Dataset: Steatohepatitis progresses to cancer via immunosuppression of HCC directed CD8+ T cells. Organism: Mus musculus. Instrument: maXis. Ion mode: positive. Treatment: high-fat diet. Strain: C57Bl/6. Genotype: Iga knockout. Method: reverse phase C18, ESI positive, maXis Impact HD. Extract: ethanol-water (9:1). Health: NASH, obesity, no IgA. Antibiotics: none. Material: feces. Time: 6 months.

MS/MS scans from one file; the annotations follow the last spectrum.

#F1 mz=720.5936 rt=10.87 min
184.0730 -> 100 C5H15NO4P+
720.5917 -> 39 C40H83NO7P+ (precursor)
124.9987 -> 5 C2H6O4P+
718.5657 -> 4
204.0851 -> 4
#F2 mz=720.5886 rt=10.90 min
184.0737 -> 100
720.5947 -> 38 C40H83NO7P+ (precursor)
185.0796 -> 9
718.5668 -> 8
717.5259 -> 6
124.9972 -> 5
86.0969 -> 4 C5H12N+
186.0759 -> 4
#F3 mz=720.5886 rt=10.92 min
184.0732 -> 100 C5H15NO4P+
720.5898 -> 51 C40H83NO7P+ (precursor)
185.0776 -> 13
717.4946 -> 7
299.2595 -> 5
366.1347 -> 4
101.0693 -> 4
86.0933 -> 4
#F4 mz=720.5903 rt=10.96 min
184.0727 -> 100 C5H15NO4P+
720.5881 -> 40 C40H83NO7P+ (precursor)
124.9982 -> 7
86.0919 -> 4
185.0768 -> 4
313.2719 -> 4 C19H37O3+
718.5797 -> 4
#F5 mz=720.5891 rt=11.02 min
184.0726 -> 100 C5H15NO4P+
720.5903 -> 51 C40H83NO7P+ (precursor)
185.0747 -> 9
718.5364 -> 9
718.5844 -> 5
717.5205 -> 5
124.9976 -> 5
#F6 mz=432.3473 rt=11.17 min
166.0858 -> 100 C9H12NO2+
120.0785 -> 89
165.0891 -> 48
432.3473 -> 21 C27H46NO3+ (precursor)
430.3830 -> 15
167.0859 -> 12
187.0030 -> 11
267.2677 -> 11 C18H35O+
85.1004 -> 10 C6H13+
121.0679 -> 10
124.9981 -> 10
253.0520 -> 10
316.3006 -> 10
356.9821 -> 10
226.0616 -> 10
335.1767 -> 10
133.0851 -> 9
357.1877 -> 9
183.0071 -> 9
240.0999 -> 8
429.3698 -> 8
188.9876 -> 8
206.1288 -> 8
254.9529 -> 8
218.9283 -> 7
254.0009 -> 7
259.0096 -> 7
295.0291 -> 7
226.9479 -> 7
386.3448 -> 7
184.0624 -> 6
268.1314 -> 6
323.1839 -> 6
160.0629 -> 6
194.0199 -> 6
382.2018 -> 5
#F7 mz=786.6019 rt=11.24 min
184.0730 -> 100 C5H15NO4P+
786.5984 -> 23 C44H85NO8P+ (precursor)
783.5740 -> 8
185.0765 -> 8
782.5563 -> 7
124.9980 -> 4
#F8 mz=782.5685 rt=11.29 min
782.5663 -> 100 C42H82NNaO8P+ (precursor)
184.0728 -> 66
146.9806 -> 34 C2H5NaO4P+
723.4924 -> 24 C39H73NaO8P+ (C3H9N lost)
599.5032 -> 20 C39H67O4+
577.5209 -> 9 C40H67NO+•
724.5020 -> 8
600.5026 -> 7
86.0935 -> 4
578.5199 -> 3
185.0746 -> 3
725.4972 -> 3
124.9983 -> 3
#F9 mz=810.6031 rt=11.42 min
184.0726 -> 100 C5H15NO4P+
810.6011 -> 16 C46H85NO8P+ (precursor)
808.5833 -> 8
552.5350 -> 7 C35H70NO3+
185.0792 -> 7 C9H13O4+
#F10 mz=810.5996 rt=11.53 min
184.0729 -> 100 C5H15NO4P+
810.6005 -> 23 C46H85NO8P+ (precursor)
124.9987 -> 6 C2H6O4P+
808.5862 -> 6
185.0761 -> 6
#F11 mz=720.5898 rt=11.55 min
184.0728 -> 100 C5H15NO4P+
720.5873 -> 32 C40H83NO7P+ (precursor)
185.0771 -> 6
718.5468 -> 6
685.4499 -> 5
717.5398 -> 5
#F12 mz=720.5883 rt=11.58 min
184.0733 -> 100 C5H15NO4P+
720.5816 -> 29 C40H83NO7P+ (precursor)
185.0757 -> 8
685.4349 -> 6
718.5040 -> 5
#F13 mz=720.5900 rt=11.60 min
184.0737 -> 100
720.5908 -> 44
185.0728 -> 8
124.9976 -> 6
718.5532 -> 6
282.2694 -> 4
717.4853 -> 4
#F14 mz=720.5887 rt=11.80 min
683.2340 -> 100
184.0727 -> 88 C5H15NO4P+
720.5932 -> 32 C40H83NO7P+ (precursor)
684.2328 -> 21
685.2283 -> 14
685.4364 -> 14
667.1977 -> 9
333.0346 -> 9
718.5711 -> 9
669.1965 -> 7
381.0685 -> 6
124.9996 -> 6 C2H6O4P+
360.0524 -> 6
359.0472 -> 6
627.1806 -> 5
415.1107 -> 4
399.0803 -> 4
226.9557 -> 4
#F15 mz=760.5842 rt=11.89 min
184.0727 -> 100 C5H15NO4P+
760.5858 -> 22 C42H83NO8P+ (precursor)
757.5606 -> 10
758.5702 -> 9
756.5657 -> 7
185.0762 -> 6
101.0691 -> 5
#F16 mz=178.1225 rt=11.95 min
178.1212 -> 100 C11H16NO+ (precursor)
119.0479 -> 27 C8H7O+ (C3H9N lost)
91.0507 -> 6
123.0742 -> 6
122.0927 -> 5
#F17 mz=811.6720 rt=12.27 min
184.0728 -> 100 C5H15NO4P+
811.6718 -> 28 C47H92N2O6P+ (precursor)
808.5851 -> 14
185.0766 -> 7
809.5895 -> 7
124.9979 -> 5 C4HN2O3+
#F18 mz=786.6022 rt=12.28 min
184.0735 -> 100 C5H15NO4P+
786.6008 -> 36 C44H85NO8P+ (precursor)
185.0746 -> 4

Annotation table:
F1 (720.5936): ether phosphatidylcholine; PC O-32:0; C40H82NO7P; [M+H]+. Sum composition; the individual chains are not resolved.
F2 (720.5886): Level 3: PC O-32:0 | C40H82NO7P | [M+H]+.
F3 (720.5886): Lipid: PC O-32:0 (C40H82NO7P, [M+H]+). Sum composition; the individual chains are not resolved.
F4 (720.5903): Lipid: PC O-32:0 (C40H82NO7P, [M+H]+).
F5 (720.5891): [M+H]+ of PC O-32:0, C40H82NO7P (rule-based lipid annotation). Sum composition; the individual chains are not resolved.
F6 (432.3473): Ion formula C27H46NO3+; adduct and structure open.
F7 (786.6019): Ion formula C44H85NO8P+; adduct and structure open. Likely class: Glycerophospholipids.
F8 (782.5685): Ion formula C42H82NNaO8P+; adduct and structure open. Likely class: Glycerophospholipids.
F9 (810.6031): C46H85NO8P+; most likely C46H84NO8P as [M+H]+. No structure assigned. Likely class: Glycerophospholipids.
F10 (810.5996): PC 38:4, C46H84NO8P, [M+H]+; phosphatidylcholine by its class-specific fragments. Sum composition; the individual chains are not resolved.
F11 (720.5898): ether phosphatidylcholine; PC O-32:0; C40H82NO7P; [M+H]+. Only the total of carbons and double bonds is known.
F12 (720.5883): Level 3: PC O-32:0 | C40H82NO7P | [M+H]+.
F13 (720.5900): [M+H]+ of PC O-32:0, C40H82NO7P (rule-based lipid annotation). Only the total of carbons and double bonds is known.
F14 (720.5887): Level 3: PC O-32:0 | C40H82NO7P | [M+H]+.
F15 (760.5842): Lipid: PC 34:1 (C42H82NO8P, [M+H]+).
F16 (178.1225): Ion formula C11H16NO+; adduct and structure open.
F17 (811.6720): sphingomyelin; SM 42:3;O2; C47H91N2O6P; [M+H]+.
F18 (786.6022): Level 3: PC 36:2 | C44H84NO8P | [M+H]+.
